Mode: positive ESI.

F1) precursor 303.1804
88.0221 137
95.0861 187 C7H11+
97.0655 283 C6H9O+
99.0446 126 C5H7O2+
99.0811 175 C6H11O+
101.0603 163 C5H9O2+
109.0654 152 C7H9O+
111.0809 178 C7H11O+
113.0602 324 C6H9O2+
115.0759 152 C6H11O2+
121.1016 127 C9H13+
123.0810 366 C8H11O+
125.0965 141 C8H13O+
141.0913 265 C8H13O2+
151.0757 150 C9H11O2+
153.0914 96 C9H13O2+
161.0962 162 C11H13O+
167.1070 125 C10H15O2+
169.0863 999 C9H13O3+
209.1177 282 C12H17O3+ (loss of C3H10O3)
241.2360 180
285.1703 286 C15H25O5+ (loss of H2O)
Result: Ion formula probably C15H27O6+. Confidence 0.72. Retention 11.3 min.

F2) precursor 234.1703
59.0500 200 C3H7O+
86.0971 200 C5H12N+
95.0862 144 C7H11+
97.0655 144 C6H9O+
99.0811 999 C6H11O+
101.0603 484 C5H9O2+
107.0861 105 C8H11+
109.1017 114 C8H13+
111.0445 176 C6H7O2+
121.1017 119 C9H13+
123.0810 162 C8H11O+
123.1173 204 C9H15+
125.0602 152 C7H9O2+
149.0237 374
155.0708 194
163.1485 258
173.0814 438
175.1121 143
199.0966 95
206.0636 99
216.1024 596
217.1070 985
Result: Composition C11H24NO4+; not identified further. Another ion of the same compound would help confirm this. Confidence 0.97. Retention 11.3 min.

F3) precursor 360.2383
57.0707 482 C4H9+
59.0499 150 C3H7O+
95.0862 361 C7H11+
97.0655 999 C6H9O+
99.0447 352 C5H7O2+
101.0604 374 C5H9O2+
109.0654 352 C7H9O+
109.1017 237 C8H13+
111.0446 207 C6H7O2+
111.0810 302 C7H11O+
113.0602 448 C6H9O2+
115.0759 464 C6H11O2+
121.1017 232 C9H13+
123.0809 646 C8H11O+
125.0602 168 C7H9O2+
125.0964 173 C8H13O+
137.0963 252 C9H13O+
139.0756 237 C8H11O2+
156.1387 238 C9H18NO+
161.0964 248 C11H13O+
169.0863 270 C9H13O3+
179.1071 241 C11H15O2+
Result: Composition C18H34NO6+; not identified further. Confidence 0.94. Retention 11.3 min.

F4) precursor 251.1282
55.0551 49 C4H7+
57.0708 124 C4H9+
59.0500 102 C3H7O+
81.0705 54 C6H9+
83.0863 61 C6H11+
84.0451 143
89.0604 999
97.0654 58 C6H9O+
98.9849 52
101.0967 128 C6H13O+
111.0446 180 C6H7O2+
123.0809 185 C8H11O+
133.0863 230
145.1227 65
161.9978 101
171.1042 76
191.1071 78 C12H15O2+ (loss of C2H4O2)
205.1225 67 C13H17O2+ (loss of CH2O2)
233.1174 58 C14H17O3+ (loss of H2O)
236.0618 753
237.0420 120
237.0642 52
Result: Composition C14H19O4+; not identified further. Confidence 0.98. Retention 11.2 min.

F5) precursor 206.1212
55.0551 682 C4H7+
57.0708 180 C4H9+
59.0500 113 C3H7O+
73.0656 368 C4H9O+
89.0426 999 C4H9S+
95.0861 128 C7H11+
107.0861 109 C8H11+ (loss of CH9NO2S)
118.0690 442 C5H12NS+ (loss of C4H8O2)
119.0859 125 C9H11+ (loss of H9NO2S)
121.1017 137 C9H13+ (loss of H7NO2S)
125.0966 124 C8H13O+ (loss of CH7NOS)
128.1437 316 C8H18N+ (loss of CH2O2S)
131.0829 129
146.0599 109
149.0238 121
149.0965 140
161.0965 221
161.1327 125
171.1023 119
189.0912 112
189.1121 188
206.1206 485 C9H20NO2S+ (precursor)
Result: Likely formula C9H19NO2S ([M+H]+, ion C9H20NO2S+). Confidence 0.74. Retention 11.2 min.

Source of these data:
Source given for the study: environmental samples
Method: amino acid targeted analysis
Material: fracking fluid
Project: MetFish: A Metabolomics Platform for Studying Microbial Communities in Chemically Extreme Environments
